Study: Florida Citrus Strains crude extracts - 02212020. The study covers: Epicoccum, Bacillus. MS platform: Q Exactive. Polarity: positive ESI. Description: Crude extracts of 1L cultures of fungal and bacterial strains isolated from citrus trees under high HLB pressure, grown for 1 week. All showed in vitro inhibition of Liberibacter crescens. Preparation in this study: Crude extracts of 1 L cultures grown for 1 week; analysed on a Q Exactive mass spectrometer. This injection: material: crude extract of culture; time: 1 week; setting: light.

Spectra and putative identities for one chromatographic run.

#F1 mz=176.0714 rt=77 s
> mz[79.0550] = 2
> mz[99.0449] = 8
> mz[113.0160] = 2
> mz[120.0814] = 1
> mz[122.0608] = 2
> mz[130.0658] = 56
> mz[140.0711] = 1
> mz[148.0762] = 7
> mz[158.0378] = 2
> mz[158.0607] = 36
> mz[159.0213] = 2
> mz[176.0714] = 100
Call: The ion is C10H10NO2+.
Fragment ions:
  99.0449 C5H7O2+ (loss of C5H3N)
  130.0658 C9H8N+ (loss of CH2O2)
  148.0762 C9H10NO+ (loss of CO)
  158.0607 C10H8NO+ (loss of H2O)
  176.0714 precursor

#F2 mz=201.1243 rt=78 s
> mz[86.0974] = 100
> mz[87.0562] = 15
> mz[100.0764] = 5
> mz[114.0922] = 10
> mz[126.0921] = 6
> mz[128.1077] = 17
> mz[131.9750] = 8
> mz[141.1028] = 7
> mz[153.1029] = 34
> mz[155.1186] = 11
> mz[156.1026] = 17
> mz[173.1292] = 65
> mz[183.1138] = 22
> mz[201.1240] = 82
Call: C9H17N2O3+; most likely C9H16N2O3 as [M+H]+. No structure assigned. Class: Carboxylic acids and derivatives.
Chance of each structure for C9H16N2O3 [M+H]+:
  CC(C)CC1N=C(O)C(CO)N=C1O, p=0.30
  Cyclo-(Ile-Ser), CCC(C)C1NC(=O)C(CO)NC1=O, p=0.26
  not listed, p=0.44
Fragment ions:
  86.0974 C5H12N+
  87.0562 C3H7N2O+
  100.0764 C5H10NO+
  114.0922 C6H12NO+ (loss of C3H5NO2)
  126.0921 C7H12NO+ (loss of C2H5NO2)
  128.1077 C7H14NO+ (loss of C2H3NO2)
  141.1028 C7H13N2O+ (loss of C2H4O2)
  153.1029 C8H13N2O+ (loss of CH4O2)
  155.1186 C8H15N2O+ (loss of CH2O2)
  156.1026 C8H14NO2+ (loss of CH3NO)
  173.1292 C8H17N2O2+ (loss of CO)
  183.1138 C9H15N2O2+ (loss of H2O)
  201.1240 precursor

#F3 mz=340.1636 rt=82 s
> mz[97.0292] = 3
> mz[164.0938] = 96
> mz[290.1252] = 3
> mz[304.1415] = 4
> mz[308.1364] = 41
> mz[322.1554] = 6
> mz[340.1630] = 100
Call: C14H22N5O5+; most likely C14H21N5O5 as [M+H]+. No structure assigned.
Fragment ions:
  164.0938 C7H10N5+
  304.1415 C14H18N5O3+ (loss of 2 H2O)
  308.1364 C13H18N5O4+ (loss of CH4O)
  340.1630 precursor

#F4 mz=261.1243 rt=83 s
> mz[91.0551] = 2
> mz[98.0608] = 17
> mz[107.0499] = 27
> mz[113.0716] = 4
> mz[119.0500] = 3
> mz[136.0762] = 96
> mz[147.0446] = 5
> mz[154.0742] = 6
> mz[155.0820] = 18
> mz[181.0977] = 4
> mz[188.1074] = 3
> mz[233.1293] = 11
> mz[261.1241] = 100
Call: [M+H]+ of C14H16N2O3. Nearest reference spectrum cyclo(tyrosyl-prolyl), O=C1C(Cc2ccc(O)cc2)N=C(O)C2CCCN12; the fit is partial, so an isomer is as likely.
Fragment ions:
  98.0608 C5H8NO+
  107.0499 C7H7O+
  113.0716 C5H9N2O+
  119.0500 C8H7O+
  136.0762 C8H10NO+
  147.0446 C9H7O2+
  155.0820 C7H11N2O2+
  188.1074 C12H14NO+ (loss of C2H3NO2)
  233.1293 C13H17N2O2+ (loss of CO)
  261.1241 precursor

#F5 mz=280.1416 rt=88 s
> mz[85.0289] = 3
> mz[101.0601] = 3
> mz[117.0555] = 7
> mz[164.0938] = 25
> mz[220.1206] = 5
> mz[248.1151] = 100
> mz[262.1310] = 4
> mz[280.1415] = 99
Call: Formula only (level 4): C12H17N5O3, [M+H]+.
Fragment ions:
  117.0555 C5H9O3+
  164.0938 C7H10N5+
  220.1206 C10H14N5O+ (loss of C2H4O2)
  248.1151 C11H14N5O2+ (loss of CH4O)
  262.1310 C12H16N5O2+ (loss of H2O)
  280.1415 precursor

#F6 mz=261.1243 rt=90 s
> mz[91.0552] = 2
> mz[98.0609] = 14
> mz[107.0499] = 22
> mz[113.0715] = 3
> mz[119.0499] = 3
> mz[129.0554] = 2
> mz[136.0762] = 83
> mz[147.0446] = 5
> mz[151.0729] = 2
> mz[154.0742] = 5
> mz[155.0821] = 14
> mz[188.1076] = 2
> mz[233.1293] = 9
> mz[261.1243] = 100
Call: Tentative: cyclo(tyrosyl-prolyl) (C14H16N2O3, [M+H]+), c1(O)ccc(CC2N=C(O)C3CCCN3C2=O)cc1, or a close isomer.
Fragment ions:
  98.0609 C5H8NO+
  107.0499 C7H7O+
  113.0715 C5H9N2O+
  119.0499 C8H7O+
  136.0762 C8H10NO+
  147.0446 C9H7O2+
  155.0821 C7H11N2O2+
  188.1076 C12H14NO+ (loss of C2H3NO2)
  233.1293 C13H17N2O2+ (loss of CO)
  261.1243 precursor

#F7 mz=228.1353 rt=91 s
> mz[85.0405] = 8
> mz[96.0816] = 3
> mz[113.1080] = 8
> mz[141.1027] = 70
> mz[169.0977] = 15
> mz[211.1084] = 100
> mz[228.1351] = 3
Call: C10H18N3O3+; most likely C10H17N3O3 as [M+H]+. No structure assigned.
Chance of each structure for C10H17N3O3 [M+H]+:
  Cordycedipeptide A, CCC(C)C1NC(=O)C(CC(N)=O)NC1=O, p=0.31
  CC(C)CC1NC(=O)C(CC(N)=O)NC1=O, p=0.20
  not listed, p=0.49
Fragment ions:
  85.0405 C3H5N2O+
  113.1080 C6H13N2+
  141.1027 C7H13N2O+ (loss of C3H5NO2)
  169.0977 C8H13N2O2+ (loss of C2H5NO)
  211.1084 C10H15N2O3+ (loss of NH3)
  228.1351 precursor

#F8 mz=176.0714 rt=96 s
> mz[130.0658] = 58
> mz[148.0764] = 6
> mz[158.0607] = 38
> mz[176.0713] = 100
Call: C10H10NO2+; most likely C10H9NO2 as [M+H]+. No structure assigned.
Fragment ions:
  130.0658 C9H8N+ (loss of CH2O2)
  148.0764 C9H10NO+ (loss of CO)
  158.0607 C10H8NO+ (loss of H2O)
  176.0713 precursor

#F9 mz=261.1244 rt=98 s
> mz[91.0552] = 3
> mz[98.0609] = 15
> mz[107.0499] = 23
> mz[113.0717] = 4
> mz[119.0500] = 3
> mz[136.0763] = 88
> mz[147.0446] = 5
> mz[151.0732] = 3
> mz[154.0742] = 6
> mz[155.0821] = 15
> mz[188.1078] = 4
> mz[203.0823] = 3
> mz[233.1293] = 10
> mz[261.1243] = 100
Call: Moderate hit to cyclo(tyrosyl-prolyl), O=C1C(Cc2ccc(O)cc2)N=C(O)C2CCCN12; C14H16N2O3 as [M+H]+. The formula is firmer than the structure.
Fragment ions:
  98.0609 C5H8NO+
  107.0499 C7H7O+
  113.0717 C5H9N2O+
  119.0500 C8H7O+
  136.0763 C8H10NO+
  147.0446 C9H7O2+
  155.0821 C7H11N2O2+
  188.1078 C12H14NO+ (loss of C2H3NO2)
  233.1293 C13H17N2O2+ (loss of CO)
  261.1243 precursor

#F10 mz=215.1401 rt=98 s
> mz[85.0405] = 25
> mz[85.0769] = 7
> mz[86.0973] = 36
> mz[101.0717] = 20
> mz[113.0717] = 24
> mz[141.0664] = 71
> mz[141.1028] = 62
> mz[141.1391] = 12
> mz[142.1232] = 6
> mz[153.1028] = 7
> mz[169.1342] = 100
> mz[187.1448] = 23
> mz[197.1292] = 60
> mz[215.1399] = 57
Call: C10H19N2O3+; most likely C10H18N2O3 as [M+H]+. No structure assigned.
Chance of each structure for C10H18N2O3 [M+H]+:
  CC(C)CC1NC(=O)C(C(C)O)NC1=O, p=0.19
  3-butan-2-yl-6-(1-hydroxyethyl)piperazine-2,5-dione, CCC(C)C1NC(=O)C(C(C)O)NC1=O (in silico), p=0.05
  not listed, p=0.76
Fragment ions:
  85.0405 C3H5N2O+
  85.0769 C4H9N2+
  86.0973 C5H12N+
  101.0717 C4H9N2O+
  113.0717 C5H9N2O+
  141.0664 C6H9N2O2+ (loss of C4H10O)
  141.1028 C7H13N2O+ (loss of C3H6O2)
  141.1391 C8H17N2+ (loss of C2H2O3)
  142.1232 C8H16NO+ (loss of C2H3NO2)
  153.1028 C8H13N2O+ (loss of C2H6O2)
  169.1342 C9H17N2O+ (loss of CH2O2)
  187.1448 C9H19N2O2+ (loss of CO)
  197.1292 C10H17N2O2+ (loss of H2O)
  215.1399 precursor

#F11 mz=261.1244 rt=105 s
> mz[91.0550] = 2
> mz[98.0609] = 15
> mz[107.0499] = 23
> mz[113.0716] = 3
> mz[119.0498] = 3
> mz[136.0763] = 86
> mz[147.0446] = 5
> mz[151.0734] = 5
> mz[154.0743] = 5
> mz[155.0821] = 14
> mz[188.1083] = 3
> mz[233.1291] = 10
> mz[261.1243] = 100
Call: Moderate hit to cyclo(tyrosyl-prolyl), O=C1C(Cc2ccc(O)cc2)N=C(O)C2CCCN12; C14H16N2O3 as [M+H]+. The formula is firmer than the structure.
Fragment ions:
  98.0609 C5H8NO+
  107.0499 C7H7O+
  113.0716 C5H9N2O+
  119.0498 C8H7O+
  136.0763 C8H10NO+
  147.0446 C9H7O2+
  155.0821 C7H11N2O2+
  188.1083 C12H14NO+ (loss of C2H3NO2)
  233.1291 C13H17N2O2+ (loss of CO)
  261.1243 precursor

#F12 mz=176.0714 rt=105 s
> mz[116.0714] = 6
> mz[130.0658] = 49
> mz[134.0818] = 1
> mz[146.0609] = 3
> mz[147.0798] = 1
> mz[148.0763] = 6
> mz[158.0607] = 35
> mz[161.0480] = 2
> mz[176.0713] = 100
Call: The ion is C10H10NO2+.
Fragment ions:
  130.0658 C9H8N+ (loss of CH2O2)
  146.0609 C9H8NO+ (loss of CH2O)
  148.0763 C9H10NO+ (loss of CO)
  158.0607 C10H8NO+ (loss of H2O)
  176.0713 precursor
